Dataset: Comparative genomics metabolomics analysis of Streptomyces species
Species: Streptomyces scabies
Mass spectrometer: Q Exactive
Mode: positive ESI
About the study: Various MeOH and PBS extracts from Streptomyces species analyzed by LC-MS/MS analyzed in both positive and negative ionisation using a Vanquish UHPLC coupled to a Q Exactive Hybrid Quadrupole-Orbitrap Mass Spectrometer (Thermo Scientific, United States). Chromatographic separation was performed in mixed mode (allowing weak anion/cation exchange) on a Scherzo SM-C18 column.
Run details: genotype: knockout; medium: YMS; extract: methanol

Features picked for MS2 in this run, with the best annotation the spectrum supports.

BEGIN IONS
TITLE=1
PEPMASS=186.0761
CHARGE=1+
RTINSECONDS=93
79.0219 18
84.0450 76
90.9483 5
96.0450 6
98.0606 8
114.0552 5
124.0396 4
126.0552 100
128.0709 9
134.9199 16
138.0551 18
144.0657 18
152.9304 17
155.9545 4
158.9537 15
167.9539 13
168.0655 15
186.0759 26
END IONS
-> The ion is C8H12NO4+. Estimated probability 1.00.
Peaks: 186.0759 C8H12NO4+ precursor; 168.0655 C8H10NO3+ loss of H2O; 144.0657 C6H10NO3+ loss of C2H2O; 138.0551 C7H8NO2+ loss of CH4O2; 128.0709 C6H10NO2+ loss of C2H2O2; 126.0552 C6H8NO2+ loss of C2H4O2; 124.0396 C6H6NO2+ loss of C2H6O2; 114.0552 C5H8NO2+ loss of C3H4O2; 98.0606 C5H8NO+ loss of C3H4O3; 96.0450 C5H6NO+ loss of C3H6O3; 84.0450 C4H6NO+ loss of C4H6O3

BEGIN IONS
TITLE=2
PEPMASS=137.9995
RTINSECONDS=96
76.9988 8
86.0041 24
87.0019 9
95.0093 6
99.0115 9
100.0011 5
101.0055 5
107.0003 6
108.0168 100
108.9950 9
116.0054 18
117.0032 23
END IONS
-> No annotation.

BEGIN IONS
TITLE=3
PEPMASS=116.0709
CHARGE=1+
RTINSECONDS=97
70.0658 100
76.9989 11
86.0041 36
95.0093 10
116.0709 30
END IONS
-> Ion C5H10NO2+, likely [M+H]+ of C5H9NO2; structure open. Class: Carboxylic acids and derivatives. Estimated probability 0.91.
Chance of each structure for C5H9NO2 [M+H]+: Proline, O=C(O)C1CCCN1 (26%); 2-(prop-1-enylamino)acetic acid, CC=CNCC(=O)O (4%); other (70%)
Peaks: 116.0709 C5H10NO2+ precursor; 70.0658 C4H8N+ loss of CH2O2
